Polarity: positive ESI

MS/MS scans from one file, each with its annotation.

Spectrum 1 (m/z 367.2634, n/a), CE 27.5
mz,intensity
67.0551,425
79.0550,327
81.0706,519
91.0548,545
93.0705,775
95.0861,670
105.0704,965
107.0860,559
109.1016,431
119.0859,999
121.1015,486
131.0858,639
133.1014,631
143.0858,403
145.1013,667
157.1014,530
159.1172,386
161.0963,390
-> Ion formula C25H35O2+; adduct and structure open.
Annotated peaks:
161.0963 = C11H13O+
159.1172 = C12H15+
157.1014 = C12H13+
145.1013 = C11H13+
143.0858 = C11H11+
133.1014 = C10H13+
131.0858 = C10H11+
121.1015 = C9H13+
119.0859 = C9H11+
109.1016 = C8H13+
107.0860 = C8H11+
105.0704 = C8H9+
95.0861 = C7H11+
93.0705 = C7H9+
91.0548 = C7H7+
81.0706 = C6H9+
79.0550 = C6H7+
67.0551 = C5H7+
Candidates, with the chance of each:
CC(C=O)=CC=CC=C(C)C=CC=C(C)C=CC1C(C)=CC(O)CC1(C)C as [M+H]+ 0.19
CC(C=O)=CC=CC=C(C)C=CC=C(C)C=CC1(O)C(C)(C)CCCC1(C)O as [M+H-H2O]+ 0.08
none of these 0.73

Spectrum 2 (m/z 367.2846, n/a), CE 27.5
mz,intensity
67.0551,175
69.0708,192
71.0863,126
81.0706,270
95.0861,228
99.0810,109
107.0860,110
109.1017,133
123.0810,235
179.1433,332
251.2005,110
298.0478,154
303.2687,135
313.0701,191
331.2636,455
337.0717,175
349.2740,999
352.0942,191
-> Ion formula C22H39O4+; adduct and structure open.
Annotated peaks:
349.2740 = C22H37O3+
331.2636 = C22H35O2+
303.2687 = C21H35O+
251.2005 = C16H27O2+
179.1433 = C12H19O+
123.0810 = C8H11O+
109.1017 = C8H13+
107.0860 = C8H11+
99.0810 = C6H11O+
95.0861 = C7H11+
81.0706 = C6H9+
71.0863 = C5H11+
69.0708 = C5H9+
67.0551 = C5H7+

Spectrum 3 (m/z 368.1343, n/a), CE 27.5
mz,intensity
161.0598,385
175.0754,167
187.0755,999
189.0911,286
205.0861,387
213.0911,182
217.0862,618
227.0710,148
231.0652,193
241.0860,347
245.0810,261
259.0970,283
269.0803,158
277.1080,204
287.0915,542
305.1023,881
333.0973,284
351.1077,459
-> Ion formula C17H22NO8+; adduct and structure open.
Annotated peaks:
351.1077 = C17H19O8+
333.0973 = C17H17O7+
305.1023 = C16H17O6+
287.0915 = C16H15O5+
277.1080 = C15H17O5+
269.0803 = C16H13O4+
259.0970 = C15H15O4+
245.0810 = C14H13O4+
241.0860 = C15H13O3+
231.0652 = C13H11O4+
227.0710 = C14H11O3+
217.0862 = C13H13O3+
213.0911 = C14H13O2+
205.0861 = C12H13O3+
189.0911 = C12H13O2+
187.0755 = C12H11O2+
175.0754 = C11H11O2+
161.0598 = C10H9O2+

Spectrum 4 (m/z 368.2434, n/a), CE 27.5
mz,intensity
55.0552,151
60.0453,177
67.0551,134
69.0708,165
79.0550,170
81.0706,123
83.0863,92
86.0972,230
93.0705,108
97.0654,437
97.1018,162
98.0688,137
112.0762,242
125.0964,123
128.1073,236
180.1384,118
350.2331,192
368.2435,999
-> Ion formula C20H34NO5+; adduct and structure open.
Annotated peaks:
368.2435 = C20H34NO5+ precursor
350.2331 = C20H32NO4+
180.1384 = C11H18NO+
128.1073 = C7H14NO+
125.0964 = C8H13O+
112.0762 = C6H10NO+
97.1018 = C7H13+
97.0654 = C6H9O+
93.0705 = C7H9+
86.0972 = C5H12N+
83.0863 = C6H11+
81.0706 = C6H9+
79.0550 = C6H7+
69.0708 = C5H9+
67.0551 = C5H7+
60.0453 = C2H6NO+
55.0552 = C4H7+

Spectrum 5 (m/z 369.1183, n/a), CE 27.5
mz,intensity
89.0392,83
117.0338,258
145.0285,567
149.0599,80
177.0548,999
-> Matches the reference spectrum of 4-Feruloylquinic acid. Formula C17H20O9, ion [M+H]+, structure COc1cc(C=CC(=O)OC2C(O)CC(O)(C(=O)O)CC2O)ccc1O. Could also be 3-O-Feruloylquinic acid (COc1cc(C=CC(=O)OC2CC(O)(C(=O)O)CC(O)C2O)ccc1O). Class: Organic oxygen compounds > Organooxygen compounds.
Annotated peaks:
177.0548 = C10H9O3+
149.0599 = C9H9O2+
145.0285 = C9H5O2+
117.0338 = C8H5O+
89.0392 = C7H5+

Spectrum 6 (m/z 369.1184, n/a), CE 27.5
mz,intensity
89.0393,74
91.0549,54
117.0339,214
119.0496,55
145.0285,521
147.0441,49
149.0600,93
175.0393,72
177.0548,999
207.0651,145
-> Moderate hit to 4-Feruloylquinic acid, COc1cc(C=CC(=O)OC2C(O)CC(O)(C(=O)O)CC2O)ccc1O; C17H20O9 as [M+H]+. The formula is firmer than the structure. The spectrum does not separate it from 3-O-Feruloylquinic acid (COc1cc(C=CC(=O)OC2CC(O)(C(=O)O)CC(O)C2O)ccc1O).
Annotated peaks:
177.0548 = C10H9O3+
149.0600 = C9H9O2+
145.0285 = C9H5O2+
117.0339 = C8H5O+
89.0393 = C7H5+

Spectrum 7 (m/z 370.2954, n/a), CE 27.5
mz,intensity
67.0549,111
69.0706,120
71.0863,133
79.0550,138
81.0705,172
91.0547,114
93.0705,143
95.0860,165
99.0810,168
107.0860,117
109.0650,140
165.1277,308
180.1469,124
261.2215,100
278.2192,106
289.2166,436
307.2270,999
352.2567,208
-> Ion C21H40NO4+, likely [M+NH4]+ of C21H36O4; structure open.
Annotated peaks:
307.2270 = C19H31O3+
289.2166 = C19H29O2+
261.2215 = C18H29O+
165.1277 = C11H17O+
109.0650 = C7H9O+
107.0860 = C8H11+
99.0810 = C6H11O+
95.0860 = C7H11+
93.0705 = C7H9+
91.0547 = C7H7+
81.0705 = C6H9+
79.0550 = C6H7+
71.0863 = C5H11+
69.0706 = C5H9+
67.0549 = C5H7+

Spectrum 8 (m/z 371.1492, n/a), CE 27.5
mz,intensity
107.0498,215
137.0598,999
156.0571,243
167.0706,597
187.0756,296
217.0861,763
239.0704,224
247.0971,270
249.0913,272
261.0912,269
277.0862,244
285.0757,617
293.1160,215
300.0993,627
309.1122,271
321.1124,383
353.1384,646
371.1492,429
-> Ion formula C21H23O6+; adduct and structure open.
Annotated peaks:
371.1492 = C21H23O6+ precursor
353.1384 = C21H21O5+
321.1124 = C20H17O4+
309.1122 = C19H17O4+
300.0993 = C17H16O5+•
285.0757 = C16H13O5+
277.0862 = C18H13O3+
261.0912 = C18H13O2+
249.0913 = C17H13O2+
247.0971 = C14H15O4+
239.0704 = C15H11O3+
217.0861 = C13H13O3+
187.0756 = C12H11O2+
167.0706 = C9H11O3+
156.0571 = C11H8O+•
137.0598 = C8H9O2+
107.0498 = C7H7O+

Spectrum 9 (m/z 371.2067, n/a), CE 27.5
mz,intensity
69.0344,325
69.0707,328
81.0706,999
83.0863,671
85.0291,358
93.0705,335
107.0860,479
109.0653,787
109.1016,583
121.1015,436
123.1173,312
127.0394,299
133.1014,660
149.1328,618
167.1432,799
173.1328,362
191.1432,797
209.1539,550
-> Ion formula C19H31O7+; adduct and structure open.
Annotated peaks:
209.1539 = C13H21O2+
191.1432 = C13H19O+
173.1328 = C13H17+
167.1432 = C11H19O+
149.1328 = C11H17+
133.1014 = C10H13+
127.0394 = C6H7O3+
123.1173 = C9H15+
121.1015 = C9H13+
109.1016 = C8H13+
109.0653 = C7H9O+
107.0860 = C8H11+
93.0705 = C7H9+
85.0291 = C4H5O2+
83.0863 = C6H11+
81.0706 = C6H9+
69.0707 = C5H9+
69.0344 = C4H5O+

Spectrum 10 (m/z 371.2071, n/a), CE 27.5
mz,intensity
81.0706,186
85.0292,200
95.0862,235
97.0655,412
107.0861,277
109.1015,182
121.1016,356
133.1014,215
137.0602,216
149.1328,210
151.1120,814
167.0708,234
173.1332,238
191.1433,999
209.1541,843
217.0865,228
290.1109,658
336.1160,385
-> Ion formula C19H31O7+; adduct and structure open.
Annotated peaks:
209.1541 = C13H21O2+
191.1433 = C13H19O+
173.1332 = C13H17+
167.0708 = C9H11O3+
151.1120 = C10H15O+
149.1328 = C11H17+
137.0602 = C8H9O2+
133.1014 = C10H13+
121.1016 = C9H13+
109.1015 = C8H13+
107.0861 = C8H11+
97.0655 = C6H9O+
95.0862 = C7H11+
85.0292 = C4H5O2+
81.0706 = C6H9+

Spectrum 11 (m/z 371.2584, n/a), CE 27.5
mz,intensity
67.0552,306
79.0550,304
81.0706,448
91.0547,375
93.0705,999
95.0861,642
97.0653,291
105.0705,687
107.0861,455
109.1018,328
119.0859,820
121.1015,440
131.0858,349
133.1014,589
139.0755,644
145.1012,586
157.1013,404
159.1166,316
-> Ion formula C24H35O3+; adduct and structure open.
Annotated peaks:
159.1166 = C12H15+
157.1013 = C12H13+
145.1012 = C11H13+
139.0755 = C8H11O2+
133.1014 = C10H13+
131.0858 = C10H11+
121.1015 = C9H13+
119.0859 = C9H11+
109.1018 = C8H13+
107.0861 = C8H11+
105.0705 = C8H9+
97.0653 = C6H9O+
95.0861 = C7H11+
93.0705 = C7H9+
91.0547 = C7H7+
81.0706 = C6H9+
79.0550 = C6H7+
67.0552 = C5H7+

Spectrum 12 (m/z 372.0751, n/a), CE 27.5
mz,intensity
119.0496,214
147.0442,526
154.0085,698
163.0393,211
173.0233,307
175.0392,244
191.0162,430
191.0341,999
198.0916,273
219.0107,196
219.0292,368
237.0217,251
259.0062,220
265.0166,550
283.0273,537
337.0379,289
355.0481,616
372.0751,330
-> Ion formula C15H18NO8S+; adduct and structure open.
Annotated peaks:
372.0751 = C15H18NO8S+ precursor
355.0481 = C15H15O8S+
337.0379 = C15H13O7S+
283.0273 = C12H11O6S+
265.0166 = C12H9O5S+
259.0062 = C13H7O4S+
237.0217 = C11H9O4S+
219.0292 = C11H7O5+
219.0107 = C11H7O3S+
198.0916 = C13H12NO+
191.0341 = C10H7O4+
191.0162 = C10H7O2S+
175.0392 = C10H7O3+
163.0393 = C9H7O3+
154.0085 = C7H6O2S+•
147.0442 = C9H7O2+
119.0496 = C8H7O+

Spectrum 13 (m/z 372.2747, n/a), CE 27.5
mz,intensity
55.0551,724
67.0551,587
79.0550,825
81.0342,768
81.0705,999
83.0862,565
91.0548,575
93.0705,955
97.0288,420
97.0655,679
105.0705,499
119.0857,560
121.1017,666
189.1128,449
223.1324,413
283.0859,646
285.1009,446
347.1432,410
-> Ion formula C20H38NO5+; adduct and structure open.
Annotated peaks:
189.1128 = C9H17O4+
121.1017 = C9H13+
119.0857 = C9H11+
105.0705 = C8H9+
97.0655 = C6H9O+
97.0288 = C5H5O2+
93.0705 = C7H9+
91.0548 = C7H7+
83.0862 = C6H11+
81.0705 = C6H9+
81.0342 = C5H5O+
79.0550 = C6H7+
67.0551 = C5H7+
55.0551 = C4H7+

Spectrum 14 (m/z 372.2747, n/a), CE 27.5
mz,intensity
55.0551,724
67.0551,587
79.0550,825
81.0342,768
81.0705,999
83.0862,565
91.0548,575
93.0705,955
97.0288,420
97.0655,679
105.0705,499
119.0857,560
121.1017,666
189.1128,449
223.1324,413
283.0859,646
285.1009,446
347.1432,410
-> Ion formula C20H38NO5+; adduct and structure open.
Annotated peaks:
189.1128 = C9H17O4+
121.1017 = C9H13+
119.0857 = C9H11+
105.0705 = C8H9+
97.0655 = C6H9O+
97.0288 = C5H5O2+
93.0705 = C7H9+
91.0548 = C7H7+
83.0862 = C6H11+
81.0705 = C6H9+
81.0342 = C5H5O+
79.0550 = C6H7+
67.0551 = C5H7+
55.0551 = C4H7+

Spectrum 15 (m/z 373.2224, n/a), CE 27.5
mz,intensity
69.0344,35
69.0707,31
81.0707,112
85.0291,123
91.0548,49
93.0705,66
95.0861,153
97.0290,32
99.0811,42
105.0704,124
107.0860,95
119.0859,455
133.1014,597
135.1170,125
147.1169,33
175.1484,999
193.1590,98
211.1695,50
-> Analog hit: Linarionoside B | CC1=C(CCC(C)OC2OC(CO)C(O)C(O)C2O)C(C)(C)CC(O)C1 | [M+H]+ | delta -2.0157 | -H2. Ion C19H33O7+, neutral C19H32O7. The formula is firmer than the structure.
Annotated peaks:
211.1695 = C13H23O2+
193.1590 = C13H21O+
175.1484 = C13H19+
147.1169 = C11H15+
135.1170 = C10H15+
133.1014 = C10H13+
119.0859 = C9H11+
107.0860 = C8H11+
105.0704 = C8H9+
99.0811 = C6H11O+
97.0290 = C5H5O2+
95.0861 = C7H11+
93.0705 = C7H9+
91.0548 = C7H7+
85.0291 = C4H5O2+
81.0707 = C6H9+
69.0344 = C4H5O+

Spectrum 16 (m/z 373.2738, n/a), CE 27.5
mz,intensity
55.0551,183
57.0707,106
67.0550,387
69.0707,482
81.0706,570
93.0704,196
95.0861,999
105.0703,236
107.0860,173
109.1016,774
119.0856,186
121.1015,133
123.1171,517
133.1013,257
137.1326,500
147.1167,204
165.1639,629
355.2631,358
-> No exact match. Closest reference: Alpha-Boswellic acid, CC1(C)CCC2(C)CCC3(C)C(=CCC4C5(C)CCC(O)C(C)(C(=O)O)C5CCC43C)C2C1 ([M+H]+ 457.3676), shifted by -84.0939 (-C6H12). So [M+H]+ of C24H36O3. The scaffold is a hypothesis.
Annotated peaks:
355.2631 = C24H35O2+
147.1167 = C11H15+
137.1326 = C10H17+
133.1013 = C10H13+
123.1171 = C9H15+
121.1015 = C9H13+
119.0856 = C9H11+
109.1016 = C8H13+
107.0860 = C8H11+
105.0703 = C8H9+
95.0861 = C7H11+
93.0704 = C7H9+
81.0706 = C6H9+
69.0707 = C5H9+
67.0550 = C5H7+
57.0707 = C4H9+
55.0551 = C4H7+

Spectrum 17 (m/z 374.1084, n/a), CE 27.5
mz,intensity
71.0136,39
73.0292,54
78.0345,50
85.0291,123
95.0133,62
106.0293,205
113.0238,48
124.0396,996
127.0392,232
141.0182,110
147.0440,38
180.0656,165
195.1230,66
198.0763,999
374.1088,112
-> Ion formula C15H20NO10+; adduct and structure open. Class: Organooxygen compounds.
Annotated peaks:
374.1088 = C15H20NO10+ precursor
198.0763 = C9H12NO4+
180.0656 = C9H10NO3+
141.0182 = C6H5O4+
127.0392 = C6H7O3+
124.0396 = C6H6NO2+
113.0238 = C5H5O3+
106.0293 = C6H4NO+
95.0133 = C5H3O2+
85.0291 = C4H5O2+
78.0345 = C5H4N+
73.0292 = C3H5O2+

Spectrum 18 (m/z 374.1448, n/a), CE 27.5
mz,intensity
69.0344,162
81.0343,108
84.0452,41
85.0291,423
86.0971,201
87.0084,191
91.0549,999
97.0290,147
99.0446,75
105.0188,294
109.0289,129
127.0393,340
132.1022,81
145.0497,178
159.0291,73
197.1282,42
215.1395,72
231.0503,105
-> Ion formula C16H24NO9+; adduct and structure open. Class: Organooxygen compounds.
Annotated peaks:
231.0503 = C9H11O7+
159.0291 = C6H7O5+
145.0497 = C6H9O4+
127.0393 = C6H7O3+
109.0289 = C6H5O2+
105.0188 = C3H5O4+
99.0446 = C5H7O2+
97.0290 = C5H5O2+
91.0549 = C7H7+
87.0084 = C3H3O3+
85.0291 = C4H5O2+
81.0343 = C5H5O+
69.0344 = C4H5O+

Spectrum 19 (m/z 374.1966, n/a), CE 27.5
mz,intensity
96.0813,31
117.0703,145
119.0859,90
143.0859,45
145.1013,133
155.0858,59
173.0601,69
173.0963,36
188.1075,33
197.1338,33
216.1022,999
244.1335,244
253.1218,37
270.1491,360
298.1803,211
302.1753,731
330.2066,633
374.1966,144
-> C21H27NO5, seen as [M+H]+. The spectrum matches Spirotetramat, CCOC(=O)OC1=C(c2cc(C)ccc2C)C(=O)NC12CCC(OC)CC2 (MSI level 2).
Annotated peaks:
374.1966 = C21H28NO5+ precursor
330.2066 = C20H28NO3+
302.1753 = C18H24NO3+
298.1803 = C19H24NO2+
270.1491 = C17H20NO2+
253.1218 = C17H17O2+
244.1335 = C15H18NO2+
216.1022 = C13H14NO2+
197.1338 = C15H17+
188.1075 = C12H14NO+
173.0963 = C12H13O+
173.0601 = C11H9O2+
155.0858 = C12H11+
145.1013 = C11H13+
143.0859 = C11H11+
119.0859 = C9H11+
117.0703 = C9H9+
96.0813 = C6H10N+

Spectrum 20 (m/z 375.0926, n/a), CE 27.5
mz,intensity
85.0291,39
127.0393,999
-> Ion formula C15H19O11+; adduct and structure open.
Annotated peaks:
127.0393 = C6H7O3+

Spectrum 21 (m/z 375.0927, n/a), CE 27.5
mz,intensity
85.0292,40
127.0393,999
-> Ion formula C15H19O11+; adduct and structure open.
Annotated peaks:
127.0393 = C6H7O3+
85.0292 = C4H5O2+

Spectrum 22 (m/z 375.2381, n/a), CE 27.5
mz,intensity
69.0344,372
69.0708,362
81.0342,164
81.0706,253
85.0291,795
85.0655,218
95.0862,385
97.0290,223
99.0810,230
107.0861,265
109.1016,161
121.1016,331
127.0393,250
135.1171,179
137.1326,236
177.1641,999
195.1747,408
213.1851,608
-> Ion formula C19H35O7+; adduct and structure open.
Annotated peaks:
213.1851 = C13H25O2+
195.1747 = C13H23O+
177.1641 = C13H21+
137.1326 = C10H17+
135.1171 = C10H15+
127.0393 = C6H7O3+
121.1016 = C9H13+
109.1016 = C8H13+
107.0861 = C8H11+
99.0810 = C6H11O+
97.0290 = C5H5O2+
95.0862 = C7H11+
85.0655 = C5H9O+
85.0291 = C4H5O2+
81.0706 = C6H9+
81.0342 = C5H5O+
69.0708 = C5H9+
69.0344 = C4H5O+

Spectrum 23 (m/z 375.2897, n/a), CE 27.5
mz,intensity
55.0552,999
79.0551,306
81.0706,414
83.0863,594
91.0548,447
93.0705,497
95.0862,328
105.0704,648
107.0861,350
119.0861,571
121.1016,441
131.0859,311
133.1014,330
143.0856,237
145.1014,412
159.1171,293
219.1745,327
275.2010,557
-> Ion formula C24H39O3+; adduct and structure open.
Annotated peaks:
275.2010 = C18H27O2+
219.1745 = C15H23O+
159.1171 = C12H15+
145.1014 = C11H13+
143.0856 = C11H11+
133.1014 = C10H13+
131.0859 = C10H11+
121.1016 = C9H13+
119.0861 = C9H11+
107.0861 = C8H11+
105.0704 = C8H9+
95.0862 = C7H11+
93.0705 = C7H9+
91.0548 = C7H7+
83.0863 = C6H11+
81.0706 = C6H9+
79.0551 = C6H7+
55.0552 = C4H7+

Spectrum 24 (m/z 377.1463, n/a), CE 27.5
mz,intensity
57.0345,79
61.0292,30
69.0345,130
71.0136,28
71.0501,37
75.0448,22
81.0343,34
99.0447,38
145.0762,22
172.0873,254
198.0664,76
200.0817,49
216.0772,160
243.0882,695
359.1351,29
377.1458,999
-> Neutral formula C17H20N4O6 ([M+H]+); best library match Riboflavin, SMILES Cc1cc2nc3c(=O)[nH]c(=O)nc-3n(CC(O)C(O)C(O)CO)c2cc1C. (Organoheterocyclic compounds > Pteridines and derivatives).
Annotated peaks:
377.1458 = C17H21N4O6+ precursor
359.1351 = C17H19N4O5+
243.0882 = C12H11N4O2+
216.0772 = C11H10N3O2+
200.0817 = C11H10N3O+
198.0664 = C11H8N3O+
172.0873 = C10H10N3+
99.0447 = C5H7O2+
81.0343 = C5H5O+
75.0448 = C3H7O2+
71.0501 = C4H7O+
71.0136 = C3H3O2+
69.0345 = C4H5O+
61.0292 = C2H5O2+
57.0345 = C3H5O+

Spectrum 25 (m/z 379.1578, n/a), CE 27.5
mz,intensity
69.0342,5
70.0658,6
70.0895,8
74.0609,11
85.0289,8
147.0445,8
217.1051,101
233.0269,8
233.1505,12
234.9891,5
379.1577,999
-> Ion C14H28NaO10+, likely [M+Na]+ of C14H28O10; structure open.
Annotated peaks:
379.1577 = C14H28NaO10+ precursor
233.0269 = C6H10NaO8+
217.1051 = C8H18NaO5+
147.0445 = C9H7O2+
85.0289 = C4H5O2+
69.0342 = C4H5O+
Candidates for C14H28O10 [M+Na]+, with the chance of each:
OCCOCCOCCOCCOC1OC(CO)C(O)C(O)C1O 0.24
none of these 0.76

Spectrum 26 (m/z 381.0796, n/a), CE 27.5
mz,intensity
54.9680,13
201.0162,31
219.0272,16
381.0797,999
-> Ion formula C15H18NaO10+; adduct and structure open.
Annotated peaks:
381.0797 = C15H18NaO10+ precursor
219.0272 = C9H8NaO5+
201.0162 = C9H6NaO4+

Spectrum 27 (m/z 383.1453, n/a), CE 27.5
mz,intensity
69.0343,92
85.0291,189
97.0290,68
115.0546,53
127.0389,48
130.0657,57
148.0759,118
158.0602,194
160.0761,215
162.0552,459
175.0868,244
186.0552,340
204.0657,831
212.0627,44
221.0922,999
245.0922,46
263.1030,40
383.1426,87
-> Ion C17H23N2O8+, likely [M+H]+ of C17H22N2O8; structure open.
Annotated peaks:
383.1426 = C17H23N2O8+ precursor
263.1030 = C13H15N2O4+
245.0922 = C13H13N2O3+
221.0922 = C11H13N2O3+
204.0657 = C11H10NO3+
186.0552 = C11H8NO2+
175.0868 = C10H11N2O+
162.0552 = C9H8NO2+
160.0761 = C10H10NO+
158.0602 = C10H8NO+
148.0759 = C9H10NO+
130.0657 = C9H8N+
127.0389 = C6H7O3+
115.0546 = C9H7+
97.0290 = C5H5O2+
85.0291 = C4H5O2+
69.0343 = C4H5O+

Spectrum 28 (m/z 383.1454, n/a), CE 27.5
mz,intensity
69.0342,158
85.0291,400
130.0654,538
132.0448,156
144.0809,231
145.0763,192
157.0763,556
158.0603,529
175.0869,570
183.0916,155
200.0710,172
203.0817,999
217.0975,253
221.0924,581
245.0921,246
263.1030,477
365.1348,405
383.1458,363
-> Ion C17H23N2O8+, likely [M+H]+ of C17H22N2O8; structure open.
Annotated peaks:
383.1458 = C17H23N2O8+ precursor
365.1348 = C17H21N2O7+
263.1030 = C13H15N2O4+
245.0921 = C13H13N2O3+
221.0924 = C11H13N2O3+
217.0975 = C12H13N2O2+
203.0817 = C11H11N2O2+
200.0710 = C12H10NO2+
183.0916 = C12H11N2+
175.0869 = C10H11N2O+
158.0603 = C10H8NO+
157.0763 = C10H9N2+
145.0763 = C9H9N2+
144.0809 = C10H10N+
132.0448 = C8H6NO+
130.0654 = C9H8N+
85.0291 = C4H5O2+
69.0342 = C4H5O+

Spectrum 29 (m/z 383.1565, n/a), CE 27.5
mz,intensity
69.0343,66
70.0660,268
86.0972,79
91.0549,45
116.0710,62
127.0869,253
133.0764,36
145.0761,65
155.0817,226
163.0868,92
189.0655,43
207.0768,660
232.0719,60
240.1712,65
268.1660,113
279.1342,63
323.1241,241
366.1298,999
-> Ion formula C16H23N4O7+; adduct and structure open.
Annotated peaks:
366.1298 = C16H20N3O7+
323.1241 = C15H19N2O6+
279.1342 = C14H19N2O4+
268.1660 = C13H22N3O3+
232.0719 = C11H10N3O3+
207.0768 = C10H11N2O3+
189.0655 = C10H9N2O2+
163.0868 = C9H11N2O+
155.0817 = C7H11N2O2+
145.0761 = C9H9N2+
127.0869 = C6H11N2O+
116.0710 = C5H10NO2+
91.0549 = C7H7+
86.0972 = C5H12N+
70.0660 = C4H8N+
69.0343 = C4H5O+
